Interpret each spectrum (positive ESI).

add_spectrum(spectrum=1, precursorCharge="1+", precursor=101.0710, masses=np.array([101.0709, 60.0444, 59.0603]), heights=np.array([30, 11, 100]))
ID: Composition C4H9N2O+; not identified further. Class: Carboxylic acids and derivatives. RT 14.0 min. Collision energy 35.
Assigned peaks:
- m/z 59.0603 C2H7N2+ loss of C2H2O
- m/z 60.0444 C2H6NO+ loss of C2H3N
- m/z 101.0709 precursor

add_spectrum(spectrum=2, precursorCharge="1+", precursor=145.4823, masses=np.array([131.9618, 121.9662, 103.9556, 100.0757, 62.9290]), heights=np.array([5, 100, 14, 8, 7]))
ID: Unknown. RT 14.0 min. Collision energy 35.

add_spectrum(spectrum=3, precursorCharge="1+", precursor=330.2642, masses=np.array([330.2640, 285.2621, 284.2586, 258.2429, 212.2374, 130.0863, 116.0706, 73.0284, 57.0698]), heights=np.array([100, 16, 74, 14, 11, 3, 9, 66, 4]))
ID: Composition C18H36NO4+; not identified further. Class: Carboxylic acids and derivatives. RT 14.0 min. Collision energy 35.
Assigned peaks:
- m/z 57.0698 C4H9+
- m/z 73.0284 C3H5O2+
- m/z 116.0706 C5H10NO2+
- m/z 130.0863 C6H12NO2+
- m/z 212.2374 C14H30N+
- m/z 258.2429 C15H32NO2+ loss of C3H4O2
- m/z 284.2586 C17H34NO2+ loss of CH2O2
- m/z 330.2640 precursor

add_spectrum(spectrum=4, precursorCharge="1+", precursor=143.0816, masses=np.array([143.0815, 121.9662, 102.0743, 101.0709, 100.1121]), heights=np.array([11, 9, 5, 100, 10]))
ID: C6H11N2O2+; most likely C6H10N2O2 as [M+H]+. No structure assigned. RT 14.0 min. Collision energy 35.
Possible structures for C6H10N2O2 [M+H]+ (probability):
- N-[(Z)-2-acetamidoethenyl]acetamide, CC(=O)NC=CNC(C)=O (0.22)
- CC(=O)N=C(C)NC(C)=O (in silico) (0.09)
- other (0.69)
Assigned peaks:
- m/z 101.0709 C4H9N2O+ loss of C2H2O
- m/z 143.0815 precursor

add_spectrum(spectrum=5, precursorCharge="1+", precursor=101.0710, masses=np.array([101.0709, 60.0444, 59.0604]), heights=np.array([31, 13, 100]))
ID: Composition C4H9N2O+; not identified further. Class: Carboxylic acids and derivatives. RT 14.0 min. Collision energy 35.
Assigned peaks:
- m/z 59.0604 C2H7N2+ loss of C2H2O
- m/z 60.0444 C2H6NO+ loss of C2H3N
- m/z 101.0709 precursor

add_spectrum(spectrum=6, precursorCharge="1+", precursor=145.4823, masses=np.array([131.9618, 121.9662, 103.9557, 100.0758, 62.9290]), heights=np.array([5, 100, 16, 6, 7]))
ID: Unassigned. RT 14.1 min. Collision energy 35.

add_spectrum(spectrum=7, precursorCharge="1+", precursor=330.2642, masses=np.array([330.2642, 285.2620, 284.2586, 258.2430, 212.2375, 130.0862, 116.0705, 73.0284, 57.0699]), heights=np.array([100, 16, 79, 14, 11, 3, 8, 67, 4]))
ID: Composition C18H36NO4+; not identified further. RT 14.1 min. Collision energy 35.
Assigned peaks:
- m/z 57.0699 C4H9+
- m/z 73.0284 C3H5O2+
- m/z 116.0705 C5H10NO2+
- m/z 130.0862 C6H12NO2+
- m/z 212.2375 C14H30N+
- m/z 258.2430 C15H32NO2+ loss of C3H4O2
- m/z 284.2586 C17H34NO2+ loss of CH2O2
- m/z 330.2642 precursor

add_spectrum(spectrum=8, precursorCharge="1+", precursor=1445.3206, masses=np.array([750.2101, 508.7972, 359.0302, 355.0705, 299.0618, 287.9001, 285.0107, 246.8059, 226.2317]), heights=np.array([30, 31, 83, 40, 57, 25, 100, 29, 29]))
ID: Not annotated. RT 14.1 min. Collision energy 35.

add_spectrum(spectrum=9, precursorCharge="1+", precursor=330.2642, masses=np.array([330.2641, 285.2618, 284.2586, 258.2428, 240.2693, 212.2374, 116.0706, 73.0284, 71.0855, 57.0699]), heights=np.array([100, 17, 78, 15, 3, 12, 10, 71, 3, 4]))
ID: Composition C18H36NO4+; not identified further. Class: Carboxylic acids and derivatives. RT 14.1 min. Collision energy 35.
Assigned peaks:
- m/z 57.0699 C4H9+
- m/z 71.0855 C5H11+
- m/z 73.0284 C3H5O2+
- m/z 116.0706 C5H10NO2+
- m/z 212.2374 C14H30N+
- m/z 240.2693 C16H34N+ loss of C2H2O4
- m/z 258.2428 C15H32NO2+ loss of C3H4O2
- m/z 284.2586 C17H34NO2+ loss of CH2O2
- m/z 330.2641 precursor

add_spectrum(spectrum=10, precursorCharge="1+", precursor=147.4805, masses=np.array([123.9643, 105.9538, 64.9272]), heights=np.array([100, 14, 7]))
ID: Unassigned. RT 14.1 min. Collision energy 35.

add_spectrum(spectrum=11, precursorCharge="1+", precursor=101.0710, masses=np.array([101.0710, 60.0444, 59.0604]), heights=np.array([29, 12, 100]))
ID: Composition C4H9N2O+; not identified further. Class: Carboxylic acids and derivatives. RT 14.1 min. Collision energy 35.
Assigned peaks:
- m/z 59.0604 C2H7N2+ loss of C2H2O
- m/z 60.0444 C2H6NO+ loss of C2H3N
- m/z 101.0710 precursor

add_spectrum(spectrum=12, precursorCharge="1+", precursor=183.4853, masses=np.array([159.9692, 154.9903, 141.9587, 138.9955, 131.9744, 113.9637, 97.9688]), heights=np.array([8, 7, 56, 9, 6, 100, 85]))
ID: No confident match or formula. RT 14.1 min. Collision energy 35.

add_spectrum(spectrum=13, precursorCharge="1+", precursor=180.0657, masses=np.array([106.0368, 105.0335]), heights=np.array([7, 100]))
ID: Composition C9H10NO3+; not identified further. Class: Benzene and substituted derivatives. RT 14.2 min. Collision energy 35.
Assigned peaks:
- m/z 105.0335 C7H5O+ loss of C2H5NO2

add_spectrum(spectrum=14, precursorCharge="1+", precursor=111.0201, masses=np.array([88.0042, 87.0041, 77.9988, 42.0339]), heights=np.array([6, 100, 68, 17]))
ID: Unassigned. RT 14.2 min. Collision energy 35.

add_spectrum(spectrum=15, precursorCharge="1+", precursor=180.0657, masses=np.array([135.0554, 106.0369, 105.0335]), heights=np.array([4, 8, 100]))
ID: Composition C9H10NO3+; not identified further. RT 14.2 min. Collision energy 35.
Assigned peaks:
- m/z 105.0335 C7H5O+ loss of C2H5NO2

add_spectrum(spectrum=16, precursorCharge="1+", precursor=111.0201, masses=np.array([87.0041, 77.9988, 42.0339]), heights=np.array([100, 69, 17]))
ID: Unknown. RT 14.2 min. Collision energy 35.

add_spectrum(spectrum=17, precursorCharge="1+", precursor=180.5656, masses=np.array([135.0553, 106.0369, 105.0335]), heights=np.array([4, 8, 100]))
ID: No annotation. RT 14.2 min. Collision energy 35.

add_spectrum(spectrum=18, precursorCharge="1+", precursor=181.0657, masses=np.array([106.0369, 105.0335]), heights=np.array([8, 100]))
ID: Unknown. RT 14.2 min. Collision energy 35.

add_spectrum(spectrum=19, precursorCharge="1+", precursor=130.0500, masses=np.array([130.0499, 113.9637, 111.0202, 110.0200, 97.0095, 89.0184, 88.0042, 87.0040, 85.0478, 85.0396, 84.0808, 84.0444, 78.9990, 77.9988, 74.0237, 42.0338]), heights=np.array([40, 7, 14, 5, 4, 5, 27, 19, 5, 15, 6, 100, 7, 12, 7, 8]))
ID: Composition C5H8NO3+; not identified further. RT 14.2 min. Collision energy 35.
Assigned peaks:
- m/z 42.0338 C2H4N+ loss of C3H4O3
- m/z 74.0237 C2H4NO2+ loss of C3H4O
- m/z 84.0444 C4H6NO+ loss of CH2O2
- m/z 130.0499 precursor

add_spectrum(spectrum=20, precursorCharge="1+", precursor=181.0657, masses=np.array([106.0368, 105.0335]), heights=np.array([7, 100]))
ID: Unknown. RT 14.2 min. Collision energy 35.

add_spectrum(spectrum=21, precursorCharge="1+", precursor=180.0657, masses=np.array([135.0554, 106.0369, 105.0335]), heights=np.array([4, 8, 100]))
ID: Composition C9H10NO3+; not identified further. Class: Benzene and substituted derivatives. RT 14.2 min. Collision energy 35.
Assigned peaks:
- m/z 105.0335 C7H5O+ loss of C2H5NO2

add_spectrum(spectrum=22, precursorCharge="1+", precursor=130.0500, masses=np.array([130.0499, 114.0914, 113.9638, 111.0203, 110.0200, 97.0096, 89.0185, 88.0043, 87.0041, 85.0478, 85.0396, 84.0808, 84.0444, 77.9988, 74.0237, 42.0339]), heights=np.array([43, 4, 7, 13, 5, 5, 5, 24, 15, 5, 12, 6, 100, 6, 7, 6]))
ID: Composition C5H8NO3+; not identified further. RT 14.3 min. Collision energy 35.
Assigned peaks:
- m/z 42.0339 C2H4N+ loss of C3H4O3
- m/z 74.0237 C2H4NO2+ loss of C3H4O
- m/z 84.0444 C4H6NO+ loss of CH2O2
- m/z 130.0499 precursor

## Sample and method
Acquired on: Thermo Orbitrap Exploris 480
Preparation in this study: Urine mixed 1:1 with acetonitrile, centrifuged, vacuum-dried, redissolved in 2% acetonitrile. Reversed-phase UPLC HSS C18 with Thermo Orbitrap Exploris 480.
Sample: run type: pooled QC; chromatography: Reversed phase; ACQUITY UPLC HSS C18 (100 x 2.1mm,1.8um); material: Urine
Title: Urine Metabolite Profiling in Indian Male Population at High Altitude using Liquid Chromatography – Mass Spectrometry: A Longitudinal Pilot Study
